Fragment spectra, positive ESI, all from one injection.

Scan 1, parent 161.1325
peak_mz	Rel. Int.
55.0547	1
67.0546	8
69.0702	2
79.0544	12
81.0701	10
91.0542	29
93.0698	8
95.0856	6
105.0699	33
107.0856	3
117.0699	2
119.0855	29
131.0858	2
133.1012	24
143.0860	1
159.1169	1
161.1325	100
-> Composition C12H17+; not identified further. RT 7.5 min.
Peaks: m/z 161.1325 C12H17+ precursor | m/z 131.0858 C10H11+ | m/z 119.0855 C9H11+ | m/z 117.0699 C9H9+ | m/z 107.0856 C8H11+ | m/z 105.0699 C8H9+ | m/z 95.0856 C7H11+ | m/z 93.0698 C7H9+ | m/z 91.0542 C7H7+ | m/z 81.0701 C6H9+ | m/z 79.0544 C6H7+ | m/z 69.0702 C5H9+ | m/z 67.0546 C5H7+ | m/z 55.0547 C4H7+

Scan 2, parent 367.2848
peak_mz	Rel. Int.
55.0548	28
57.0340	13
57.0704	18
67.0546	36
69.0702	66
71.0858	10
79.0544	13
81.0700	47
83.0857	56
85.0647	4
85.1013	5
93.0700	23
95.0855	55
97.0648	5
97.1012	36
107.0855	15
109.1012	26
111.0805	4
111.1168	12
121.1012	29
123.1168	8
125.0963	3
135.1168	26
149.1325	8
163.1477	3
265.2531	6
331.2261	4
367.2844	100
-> Composition C22H39O4+; not identified further. RT 7.5 min.
Peaks: m/z 367.2844 C22H39O4+ precursor | m/z 265.2531 C18H33O+ | m/z 163.1477 C12H19+ | m/z 149.1325 C11H17+ | m/z 125.0963 C8H13O+ | m/z 123.1168 C9H15+ | m/z 111.1168 C8H15+ | m/z 111.0805 C7H11O+ | m/z 109.1012 C8H13+ | m/z 107.0855 C8H11+ | m/z 97.1012 C7H13+ | m/z 97.0648 C6H9O+ | m/z 95.0855 C7H11+ | m/z 93.0700 C7H9+ | m/z 85.1013 C6H13+ | m/z 85.0647 C5H9O+ | m/z 83.0857 C6H11+ | m/z 81.0700 C6H9+ | m/z 79.0544 C6H7+ | m/z 71.0858 C5H11+ | m/z 69.0702 C5H9+ | m/z 67.0546 C5H7+ | m/z 57.0704 C4H9+ | m/z 57.0340 C3H5O+ | m/z 55.0548 C4H7+

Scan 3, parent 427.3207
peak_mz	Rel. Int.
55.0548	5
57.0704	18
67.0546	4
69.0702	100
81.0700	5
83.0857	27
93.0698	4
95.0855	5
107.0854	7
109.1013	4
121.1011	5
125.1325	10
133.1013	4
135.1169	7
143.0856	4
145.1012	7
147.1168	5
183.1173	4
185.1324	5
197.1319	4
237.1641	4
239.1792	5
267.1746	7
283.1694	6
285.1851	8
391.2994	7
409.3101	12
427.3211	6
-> Composition C28H43O3+; not identified further. Class: Steroids and steroid derivatives. RT 7.5 min.
Peaks: m/z 427.3211 C28H43O3+ precursor | m/z 409.3101 C28H41O2+ | m/z 391.2994 C28H39O+ | m/z 285.1851 C19H25O2+ | m/z 283.1694 C19H23O2+ | m/z 267.1746 C19H23O+ | m/z 239.1792 C18H23+ | m/z 185.1324 C14H17+ | m/z 145.1012 C11H13+ | m/z 125.1325 C9H17+ | m/z 107.0854 C8H11+ | m/z 95.0855 C7H11+ | m/z 83.0857 C6H11+ | m/z 81.0700 C6H9+ | m/z 69.0702 C5H9+ | m/z 57.0704 C4H9+ | m/z 55.0548 C4H7+

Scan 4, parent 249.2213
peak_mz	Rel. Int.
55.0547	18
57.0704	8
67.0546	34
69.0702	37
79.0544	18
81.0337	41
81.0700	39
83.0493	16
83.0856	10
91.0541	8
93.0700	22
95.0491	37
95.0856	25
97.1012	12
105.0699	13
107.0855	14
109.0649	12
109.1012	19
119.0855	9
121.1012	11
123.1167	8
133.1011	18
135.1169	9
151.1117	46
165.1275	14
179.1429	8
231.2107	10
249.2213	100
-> Composition C17H29O+; not identified further. RT 7.6 min.
Peaks: m/z 249.2213 C17H29O+ precursor | m/z 231.2107 C17H27+ | m/z 179.1429 C12H19O+ | m/z 165.1275 C11H17O+ | m/z 151.1117 C10H15O+ | m/z 123.1167 C9H15+ | m/z 119.0855 C9H11+ | m/z 109.1012 C8H13+ | m/z 109.0649 C7H9O+ | m/z 107.0855 C8H11+ | m/z 105.0699 C8H9+ | m/z 97.1012 C7H13+ | m/z 95.0856 C7H11+ | m/z 95.0491 C6H7O+ | m/z 93.0700 C7H9+ | m/z 91.0541 C7H7+ | m/z 83.0856 C6H11+ | m/z 83.0493 C5H7O+ | m/z 81.0700 C6H9+ | m/z 81.0337 C5H5O+ | m/z 79.0544 C6H7+ | m/z 69.0702 C5H9+ | m/z 67.0546 C5H7+ | m/z 57.0704 C4H9+ | m/z 55.0547 C4H7+

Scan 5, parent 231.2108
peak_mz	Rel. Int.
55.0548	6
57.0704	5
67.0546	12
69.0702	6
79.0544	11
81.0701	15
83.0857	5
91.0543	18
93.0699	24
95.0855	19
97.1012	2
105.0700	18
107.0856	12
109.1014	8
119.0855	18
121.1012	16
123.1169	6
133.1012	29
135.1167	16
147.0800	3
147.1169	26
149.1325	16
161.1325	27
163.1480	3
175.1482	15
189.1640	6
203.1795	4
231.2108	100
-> Composition C17H27+; not identified further. RT 7.6 min.
Peaks: m/z 231.2108 C17H27+ precursor | m/z 203.1795 C15H23+ | m/z 189.1640 C14H21+ | m/z 175.1482 C13H19+ | m/z 163.1480 C12H19+ | m/z 161.1325 C12H17+ | m/z 149.1325 C11H17+ | m/z 123.1169 C9H15+ | m/z 119.0855 C9H11+ | m/z 109.1014 C8H13+ | m/z 107.0856 C8H11+ | m/z 105.0700 C8H9+ | m/z 97.1012 C7H13+ | m/z 95.0855 C7H11+ | m/z 93.0699 C7H9+ | m/z 91.0543 C7H7+ | m/z 83.0857 C6H11+ | m/z 81.0701 C6H9+ | m/z 79.0544 C6H7+ | m/z 69.0702 C5H9+ | m/z 67.0546 C5H7+ | m/z 57.0704 C4H9+ | m/z 55.0548 C4H7+

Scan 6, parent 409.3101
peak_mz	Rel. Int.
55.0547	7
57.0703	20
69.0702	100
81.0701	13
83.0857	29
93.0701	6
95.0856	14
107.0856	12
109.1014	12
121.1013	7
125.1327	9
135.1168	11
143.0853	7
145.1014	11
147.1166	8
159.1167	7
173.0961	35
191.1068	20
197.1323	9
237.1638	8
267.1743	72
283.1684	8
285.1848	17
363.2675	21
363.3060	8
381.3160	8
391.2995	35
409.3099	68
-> Composition C28H41O2+; not identified further. RT 7.6 min.
Peaks: m/z 409.3099 C28H41O2+ precursor | m/z 391.2995 C28H39O+ | m/z 381.3160 C27H41O+ | m/z 363.2675 C26H35O+ | m/z 285.1848 C19H25O2+ | m/z 283.1684 C19H23O2+ | m/z 267.1743 C19H23O+ | m/z 237.1638 C18H21+ | m/z 197.1323 C15H17+ | m/z 191.1068 C12H15O2+ | m/z 173.0961 C12H13O+ | m/z 159.1167 C12H15+ | m/z 145.1014 C11H13+ | m/z 143.0853 C11H11+ | m/z 125.1327 C9H17+ | m/z 109.1014 C8H13+ | m/z 107.0856 C8H11+ | m/z 95.0856 C7H11+ | m/z 93.0701 C7H9+ | m/z 83.0857 C6H11+ | m/z 81.0701 C6H9+ | m/z 69.0702 C5H9+ | m/z 57.0703 C4H9+ | m/z 55.0547 C4H7+

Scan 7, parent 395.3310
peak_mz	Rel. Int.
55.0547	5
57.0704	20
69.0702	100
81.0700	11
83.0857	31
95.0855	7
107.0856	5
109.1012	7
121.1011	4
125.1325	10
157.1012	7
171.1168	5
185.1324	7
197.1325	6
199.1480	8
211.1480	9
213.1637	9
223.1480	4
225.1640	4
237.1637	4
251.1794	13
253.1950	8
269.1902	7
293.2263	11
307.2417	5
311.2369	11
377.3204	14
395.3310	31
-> Ion C28H43O+, likely [M+H]+ of C28H42O; structure open. RT 7.6 min.
Peaks: m/z 395.3310 C28H43O+ precursor | m/z 377.3204 C28H41+ | m/z 311.2369 C22H31O+ | m/z 307.2417 C23H31+ | m/z 293.2263 C22H29+ | m/z 269.1902 C19H25O+ | m/z 253.1950 C19H25+ | m/z 251.1794 C19H23+ | m/z 237.1637 C18H21+ | m/z 225.1640 C17H21+ | m/z 223.1480 C17H19+ | m/z 213.1637 C16H21+ | m/z 211.1480 C16H19+ | m/z 199.1480 C15H19+ | m/z 197.1325 C15H17+ | m/z 185.1324 C14H17+ | m/z 171.1168 C13H15+ | m/z 157.1012 C12H13+ | m/z 125.1325 C9H17+ | m/z 109.1012 C8H13+ | m/z 107.0856 C8H11+ | m/z 95.0855 C7H11+ | m/z 83.0857 C6H11+ | m/z 81.0700 C6H9+ | m/z 69.0702 C5H9+ | m/z 57.0704 C4H9+ | m/z 55.0547 C4H7+
Ranked candidates: CC(C)C(C)C=CC(C)C1CC=C2C3=C(CCC21C)C1(C)CCC(O)CC1=CC3 as [M+H]+, p=22% | Cerevisterol, CC(C)C(C)C=CC(C)C1CCC2C3=CC(O)C4(O)CC(O)CCC4(C)C3CCC21C as [M+H-2H2O]+, p=14% | other, p=64%

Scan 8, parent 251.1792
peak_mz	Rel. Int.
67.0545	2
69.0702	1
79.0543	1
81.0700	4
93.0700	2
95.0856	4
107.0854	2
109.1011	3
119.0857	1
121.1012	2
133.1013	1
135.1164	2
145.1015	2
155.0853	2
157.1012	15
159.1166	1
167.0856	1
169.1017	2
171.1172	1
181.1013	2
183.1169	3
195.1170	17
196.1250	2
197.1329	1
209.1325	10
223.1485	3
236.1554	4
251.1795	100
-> Composition C19H23+; not identified further. RT 7.6 min.
Peaks: m/z 251.1795 C19H23+ precursor | m/z 236.1554 C18H20+• | m/z 223.1485 C17H19+ | m/z 209.1325 C16H17+ | m/z 197.1329 C15H17+ | m/z 196.1250 C15H16+• | m/z 195.1170 C15H15+ | m/z 183.1169 C14H15+ | m/z 181.1013 C14H13+ | m/z 171.1172 C13H15+ | m/z 169.1017 C13H13+ | m/z 167.0856 C13H11+ | m/z 159.1166 C12H15+ | m/z 157.1012 C12H13+ | m/z 155.0853 C12H11+ | m/z 145.1015 C11H13+ | m/z 119.0857 C9H11+ | m/z 109.1011 C8H13+ | m/z 107.0854 C8H11+ | m/z 95.0856 C7H11+ | m/z 93.0700 C7H9+ | m/z 81.0700 C6H9+ | m/z 79.0543 C6H7+ | m/z 69.0702 C5H9+ | m/z 67.0545 C5H7+

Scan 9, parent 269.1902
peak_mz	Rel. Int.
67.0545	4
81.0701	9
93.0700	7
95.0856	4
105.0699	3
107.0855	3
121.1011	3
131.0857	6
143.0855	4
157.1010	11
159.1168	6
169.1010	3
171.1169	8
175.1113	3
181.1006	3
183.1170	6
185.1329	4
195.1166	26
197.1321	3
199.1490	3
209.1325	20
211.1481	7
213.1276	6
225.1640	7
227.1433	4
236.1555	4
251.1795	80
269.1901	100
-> Composition C19H25O+; not identified further. Class: Steroids and steroid derivatives. RT 7.7 min.
Peaks: m/z 269.1901 C19H25O+ precursor | m/z 251.1795 C19H23+ | m/z 227.1433 C16H19O+ | m/z 225.1640 C17H21+ | m/z 213.1276 C15H17O+ | m/z 211.1481 C16H19+ | m/z 209.1325 C16H17+ | m/z 195.1166 C15H15+ | m/z 185.1329 C14H17+ | m/z 183.1170 C14H15+ | m/z 171.1169 C13H15+ | m/z 159.1168 C12H15+ | m/z 157.1010 C12H13+ | m/z 143.0855 C11H11+ | m/z 131.0857 C10H11+ | m/z 95.0856 C7H11+ | m/z 93.0700 C7H9+ | m/z 81.0701 C6H9+ | m/z 67.0545 C5H7+
Ranked candidates: CC12CCC(O)CC1=CCC1=C2CCC2(C)C(=O)CCC12 as [M+H-H2O]+, p=14% | CC12CCC3C(C=CC4=CC=CCC43C)C1CCC2=O as [M+H]+, p=13% | other, p=73%

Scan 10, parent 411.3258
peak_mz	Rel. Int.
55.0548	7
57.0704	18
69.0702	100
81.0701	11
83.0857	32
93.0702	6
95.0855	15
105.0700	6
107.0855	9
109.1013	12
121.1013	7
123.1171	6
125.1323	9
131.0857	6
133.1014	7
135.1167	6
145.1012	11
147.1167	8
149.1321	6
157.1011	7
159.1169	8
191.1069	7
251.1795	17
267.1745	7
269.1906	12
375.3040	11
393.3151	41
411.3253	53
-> Composition C28H43O2+; not identified further. Class: Steroids and steroid derivatives. RT 7.7 min.
Peaks: m/z 411.3253 C28H43O2+ precursor | m/z 393.3151 C28H41O+ | m/z 375.3040 C28H39+ | m/z 269.1906 C19H25O+ | m/z 267.1745 C19H23O+ | m/z 251.1795 C19H23+ | m/z 191.1069 C12H15O2+ | m/z 159.1169 C12H15+ | m/z 157.1011 C12H13+ | m/z 149.1321 C11H17+ | m/z 145.1012 C11H13+ | m/z 131.0857 C10H11+ | m/z 125.1323 C9H17+ | m/z 123.1171 C9H15+ | m/z 109.1013 C8H13+ | m/z 107.0855 C8H11+ | m/z 105.0700 C8H9+ | m/z 95.0855 C7H11+ | m/z 93.0702 C7H9+ | m/z 83.0857 C6H11+ | m/z 81.0701 C6H9+ | m/z 69.0702 C5H9+ | m/z 57.0704 C4H9+ | m/z 55.0548 C4H7+

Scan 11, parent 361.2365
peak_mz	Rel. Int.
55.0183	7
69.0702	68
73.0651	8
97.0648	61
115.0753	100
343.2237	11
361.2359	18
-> Precursor ion composition C22H33O4+; no structure assigned. RT 7.7 min.
Peaks: m/z 361.2359 C22H33O4+ precursor | m/z 115.0753 C6H11O2+ | m/z 97.0648 C6H9O+ | m/z 73.0651 C4H9O+ | m/z 69.0702 C5H9+ | m/z 55.0183 C3H3O+

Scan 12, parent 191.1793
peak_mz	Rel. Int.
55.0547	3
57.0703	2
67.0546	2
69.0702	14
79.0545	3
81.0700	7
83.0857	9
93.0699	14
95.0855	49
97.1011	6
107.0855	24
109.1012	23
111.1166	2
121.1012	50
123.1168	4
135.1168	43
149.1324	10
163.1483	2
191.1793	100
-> Composition C14H23+; not identified further. RT 7.7 min.
Peaks: m/z 191.1793 C14H23+ precursor | m/z 163.1483 C12H19+ | m/z 149.1324 C11H17+ | m/z 123.1168 C9H15+ | m/z 109.1012 C8H13+ | m/z 107.0855 C8H11+ | m/z 97.1011 C7H13+ | m/z 95.0855 C7H11+ | m/z 93.0699 C7H9+ | m/z 83.0857 C6H11+ | m/z 81.0700 C6H9+ | m/z 79.0545 C6H7+ | m/z 69.0702 C5H9+ | m/z 67.0546 C5H7+ | m/z 55.0547 C4H7+

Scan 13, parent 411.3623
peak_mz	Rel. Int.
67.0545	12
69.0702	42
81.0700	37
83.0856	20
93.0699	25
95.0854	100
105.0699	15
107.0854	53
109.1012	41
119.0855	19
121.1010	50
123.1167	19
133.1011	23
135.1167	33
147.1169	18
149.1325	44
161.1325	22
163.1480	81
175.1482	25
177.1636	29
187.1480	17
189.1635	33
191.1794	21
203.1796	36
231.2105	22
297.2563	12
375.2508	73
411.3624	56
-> Composition C29H47O+; not identified further. Class: Prenol lipids. RT 7.8 min.
Peaks: m/z 411.3624 C29H47O+ precursor | m/z 231.2105 C17H27+ | m/z 203.1796 C15H23+ | m/z 191.1794 C14H23+ | m/z 189.1635 C14H21+ | m/z 187.1480 C14H19+ | m/z 177.1636 C13H21+ | m/z 175.1482 C13H19+ | m/z 163.1480 C12H19+ | m/z 161.1325 C12H17+ | m/z 149.1325 C11H17+ | m/z 123.1167 C9H15+ | m/z 119.0855 C9H11+ | m/z 109.1012 C8H13+ | m/z 107.0854 C8H11+ | m/z 105.0699 C8H9+ | m/z 95.0854 C7H11+ | m/z 93.0699 C7H9+ | m/z 83.0856 C6H11+ | m/z 81.0700 C6H9+ | m/z 69.0702 C5H9+ | m/z 67.0545 C5H7+

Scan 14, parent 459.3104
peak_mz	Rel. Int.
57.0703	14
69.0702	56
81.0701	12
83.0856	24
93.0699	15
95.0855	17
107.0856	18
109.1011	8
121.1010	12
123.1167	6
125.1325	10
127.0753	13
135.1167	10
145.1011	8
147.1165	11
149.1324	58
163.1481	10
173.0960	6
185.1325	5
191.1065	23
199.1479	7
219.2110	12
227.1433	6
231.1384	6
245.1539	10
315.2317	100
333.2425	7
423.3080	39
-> Composition C28H43O5+; not identified further. RT 7.8 min.
Peaks: m/z 333.2425 C21H33O3+ | m/z 315.2317 C21H31O2+ | m/z 245.1539 C16H21O2+ | m/z 231.1384 C15H19O2+ | m/z 227.1433 C16H19O+ | m/z 219.2110 C16H27+ | m/z 199.1479 C15H19+ | m/z 191.1065 C12H15O2+ | m/z 185.1325 C14H17+ | m/z 173.0960 C12H13O+ | m/z 163.1481 C12H19+ | m/z 149.1324 C11H17+ | m/z 145.1011 C11H13+ | m/z 127.0753 C7H11O2+ | m/z 125.1325 C9H17+ | m/z 123.1167 C9H15+ | m/z 109.1011 C8H13+ | m/z 107.0856 C8H11+ | m/z 95.0855 C7H11+ | m/z 93.0699 C7H9+ | m/z 83.0856 C6H11+ | m/z 81.0701 C6H9+ | m/z 69.0702 C5H9+ | m/z 57.0703 C4H9+

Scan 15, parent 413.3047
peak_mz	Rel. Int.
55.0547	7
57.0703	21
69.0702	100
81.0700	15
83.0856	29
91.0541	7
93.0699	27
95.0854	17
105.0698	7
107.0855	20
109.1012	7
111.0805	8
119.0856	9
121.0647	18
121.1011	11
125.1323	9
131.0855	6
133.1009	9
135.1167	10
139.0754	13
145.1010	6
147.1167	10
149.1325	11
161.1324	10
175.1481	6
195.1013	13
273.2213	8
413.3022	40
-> Composition C27H41O3+; not identified further. Class: Steroids and steroid derivatives. RT 7.8 min.
Peaks: m/z 413.3022 C27H41O3+ precursor | m/z 273.2213 C19H29O+ | m/z 195.1013 C11H15O3+ | m/z 175.1481 C13H19+ | m/z 161.1324 C12H17+ | m/z 149.1325 C11H17+ | m/z 145.1010 C11H13+ | m/z 139.0754 C8H11O2+ | m/z 131.0855 C10H11+ | m/z 125.1323 C9H17+ | m/z 121.0647 C8H9O+ | m/z 119.0856 C9H11+ | m/z 111.0805 C7H11O+ | m/z 109.1012 C8H13+ | m/z 107.0855 C8H11+ | m/z 105.0698 C8H9+ | m/z 95.0854 C7H11+ | m/z 93.0699 C7H9+ | m/z 91.0541 C7H7+ | m/z 83.0856 C6H11+ | m/z 81.0700 C6H9+ | m/z 69.0702 C5H9+ | m/z 57.0703 C4H9+ | m/z 55.0547 C4H7+

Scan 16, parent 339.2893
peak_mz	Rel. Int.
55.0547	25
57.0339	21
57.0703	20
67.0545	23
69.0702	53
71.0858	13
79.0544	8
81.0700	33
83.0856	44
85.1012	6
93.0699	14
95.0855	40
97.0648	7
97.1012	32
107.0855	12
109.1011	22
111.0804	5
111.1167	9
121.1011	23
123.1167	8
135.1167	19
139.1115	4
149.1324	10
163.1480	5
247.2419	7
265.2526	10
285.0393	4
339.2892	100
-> Composition C21H39O3+; not identified further. RT 7.8 min.
Peaks: m/z 339.2892 C21H39O3+ precursor | m/z 265.2526 C18H33O+ | m/z 247.2419 C18H31+ | m/z 163.1480 C12H19+ | m/z 149.1324 C11H17+ | m/z 139.1115 C9H15O+ | m/z 123.1167 C9H15+ | m/z 111.1167 C8H15+ | m/z 111.0804 C7H11O+ | m/z 109.1011 C8H13+ | m/z 107.0855 C8H11+ | m/z 97.1012 C7H13+ | m/z 97.0648 C6H9O+ | m/z 95.0855 C7H11+ | m/z 93.0699 C7H9+ | m/z 85.1012 C6H13+ | m/z 83.0856 C6H11+ | m/z 81.0700 C6H9+ | m/z 79.0544 C6H7+ | m/z 71.0858 C5H11+ | m/z 69.0702 C5H9+ | m/z 67.0545 C5H7+ | m/z 57.0703 C4H9+ | m/z 57.0339 C3H5O+ | m/z 55.0547 C4H7+

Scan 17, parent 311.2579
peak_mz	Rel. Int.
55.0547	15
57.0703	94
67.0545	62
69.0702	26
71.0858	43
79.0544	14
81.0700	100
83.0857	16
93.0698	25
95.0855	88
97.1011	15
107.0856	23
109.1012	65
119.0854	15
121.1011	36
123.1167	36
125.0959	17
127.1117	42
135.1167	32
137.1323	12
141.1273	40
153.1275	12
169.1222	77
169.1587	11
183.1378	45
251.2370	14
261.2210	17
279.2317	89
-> Composition C19H35O3+; not identified further. Class: Fatty Acyls. RT 7.8 min.
Peaks: m/z 279.2317 C18H31O2+ | m/z 261.2210 C18H29O+ | m/z 251.2370 C17H31O+ | m/z 183.1378 C11H19O2+ | m/z 169.1587 C11H21O+ | m/z 169.1222 C10H17O2+ | m/z 153.1275 C10H17O+ | m/z 141.1273 C9H17O+ | m/z 137.1323 C10H17+ | m/z 127.1117 C8H15O+ | m/z 125.0959 C8H13O+ | m/z 123.1167 C9H15+ | m/z 119.0854 C9H11+ | m/z 109.1012 C8H13+ | m/z 107.0856 C8H11+ | m/z 97.1011 C7H13+ | m/z 95.0855 C7H11+ | m/z 93.0698 C7H9+ | m/z 83.0857 C6H11+ | m/z 81.0700 C6H9+ | m/z 79.0544 C6H7+ | m/z 71.0858 C5H11+ | m/z 69.0702 C5H9+ | m/z 67.0545 C5H7+ | m/z 57.0703 C4H9+ | m/z 55.0547 C4H7+

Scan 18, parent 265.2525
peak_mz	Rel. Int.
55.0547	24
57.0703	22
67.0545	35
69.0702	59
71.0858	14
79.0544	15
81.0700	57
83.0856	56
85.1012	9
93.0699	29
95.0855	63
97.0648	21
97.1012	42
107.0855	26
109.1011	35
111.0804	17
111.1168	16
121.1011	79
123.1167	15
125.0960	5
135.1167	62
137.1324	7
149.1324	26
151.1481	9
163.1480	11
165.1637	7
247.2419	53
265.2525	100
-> Composition C18H33O+; not identified further. RT 7.9 min.
Peaks: m/z 265.2525 C18H33O+ precursor | m/z 247.2419 C18H31+ | m/z 165.1637 C12H21+ | m/z 163.1480 C12H19+ | m/z 151.1481 C11H19+ | m/z 149.1324 C11H17+ | m/z 137.1324 C10H17+ | m/z 125.0960 C8H13O+ | m/z 123.1167 C9H15+ | m/z 111.1168 C8H15+ | m/z 111.0804 C7H11O+ | m/z 109.1011 C8H13+ | m/z 107.0855 C8H11+ | m/z 97.1012 C7H13+ | m/z 97.0648 C6H9O+ | m/z 95.0855 C7H11+ | m/z 93.0699 C7H9+ | m/z 85.1012 C6H13+ | m/z 83.0856 C6H11+ | m/z 81.0700 C6H9+ | m/z 79.0544 C6H7+ | m/z 71.0858 C5H11+ | m/z 69.0702 C5H9+ | m/z 67.0545 C5H7+ | m/z 57.0703 C4H9+ | m/z 55.0547 C4H7+

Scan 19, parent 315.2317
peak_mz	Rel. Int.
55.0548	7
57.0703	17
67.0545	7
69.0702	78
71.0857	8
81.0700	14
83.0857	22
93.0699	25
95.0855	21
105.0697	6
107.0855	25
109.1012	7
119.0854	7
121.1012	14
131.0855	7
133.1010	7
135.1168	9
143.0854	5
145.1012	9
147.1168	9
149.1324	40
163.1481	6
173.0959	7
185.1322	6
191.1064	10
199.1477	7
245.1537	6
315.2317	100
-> Composition C21H31O2+; not identified further. RT 7.9 min.
Peaks: m/z 315.2317 C21H31O2+ precursor | m/z 245.1537 C16H21O2+ | m/z 199.1477 C15H19+ | m/z 191.1064 C12H15O2+ | m/z 185.1322 C14H17+ | m/z 173.0959 C12H13O+ | m/z 163.1481 C12H19+ | m/z 149.1324 C11H17+ | m/z 145.1012 C11H13+ | m/z 143.0854 C11H11+ | m/z 131.0855 C10H11+ | m/z 119.0854 C9H11+ | m/z 109.1012 C8H13+ | m/z 107.0855 C8H11+ | m/z 105.0697 C8H9+ | m/z 95.0855 C7H11+ | m/z 93.0699 C7H9+ | m/z 83.0857 C6H11+ | m/z 81.0700 C6H9+ | m/z 71.0857 C5H11+ | m/z 69.0702 C5H9+ | m/z 67.0545 C5H7+ | m/z 57.0703 C4H9+ | m/z 55.0548 C4H7+

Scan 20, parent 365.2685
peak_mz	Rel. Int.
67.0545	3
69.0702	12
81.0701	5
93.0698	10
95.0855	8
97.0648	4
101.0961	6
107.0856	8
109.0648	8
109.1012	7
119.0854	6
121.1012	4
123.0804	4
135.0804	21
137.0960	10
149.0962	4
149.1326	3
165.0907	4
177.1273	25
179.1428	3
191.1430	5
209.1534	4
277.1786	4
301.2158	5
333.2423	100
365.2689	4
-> Composition C22H37O4+; not identified further. RT 7.9 min.
Peaks: m/z 365.2689 C22H37O4+ precursor | m/z 333.2423 C21H33O3+ | m/z 301.2158 C20H29O2+ | m/z 209.1534 C13H21O2+ | m/z 191.1430 C13H19O+ | m/z 177.1273 C12H17O+ | m/z 149.0962 C10H13O+ | m/z 137.0960 C9H13O+ | m/z 135.0804 C9H11O+ | m/z 123.0804 C8H11O+ | m/z 119.0854 C9H11+ | m/z 109.1012 C8H13+ | m/z 109.0648 C7H9O+ | m/z 107.0856 C8H11+ | m/z 101.0961 C6H13O+ | m/z 95.0855 C7H11+ | m/z 93.0698 C7H9+ | m/z 81.0701 C6H9+ | m/z 69.0702 C5H9+

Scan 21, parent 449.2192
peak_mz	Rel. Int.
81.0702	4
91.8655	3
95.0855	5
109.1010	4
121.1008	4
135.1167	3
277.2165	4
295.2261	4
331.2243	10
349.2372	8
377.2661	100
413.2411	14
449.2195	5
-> No confident match or formula. RT 7.9 min.

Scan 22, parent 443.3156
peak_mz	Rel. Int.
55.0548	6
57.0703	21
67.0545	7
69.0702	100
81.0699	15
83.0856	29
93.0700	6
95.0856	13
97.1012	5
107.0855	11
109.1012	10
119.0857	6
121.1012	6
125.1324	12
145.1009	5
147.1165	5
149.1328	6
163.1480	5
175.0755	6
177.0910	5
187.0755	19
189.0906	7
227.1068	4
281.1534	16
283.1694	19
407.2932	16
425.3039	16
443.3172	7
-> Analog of Ergosterol peroxide (CC(C)C(C)C=CC(C)C1CCC2C1(C)CCC1C23C=CC2(CC(O)CCC12C)OO3); mass difference +13.9793, +O -H2. Formula C28H42O4, [M+H]+. Treat the relationship as a lead only. RT 8.0 min.
Peaks: m/z 443.3172 C28H43O4+ precursor | m/z 425.3039 C28H41O3+ | m/z 407.2932 C28H39O2+ | m/z 283.1694 C19H23O2+ | m/z 189.0906 C12H13O2+ | m/z 187.0755 C12H11O2+ | m/z 175.0755 C11H11O2+ | m/z 163.1480 C12H19+ | m/z 149.1328 C11H17+ | m/z 145.1009 C11H13+ | m/z 119.0857 C9H11+ | m/z 109.1012 C8H13+ | m/z 107.0855 C8H11+ | m/z 97.1012 C7H13+ | m/z 95.0856 C7H11+ | m/z 93.0700 C7H9+ | m/z 83.0856 C6H11+ | m/z 81.0699 C6H9+ | m/z 69.0702 C5H9+ | m/z 67.0545 C5H7+ | m/z 57.0703 C4H9+ | m/z 55.0548 C4H7+

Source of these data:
Source given for the study: environmental samples
MS platform: Q Exactive
Method: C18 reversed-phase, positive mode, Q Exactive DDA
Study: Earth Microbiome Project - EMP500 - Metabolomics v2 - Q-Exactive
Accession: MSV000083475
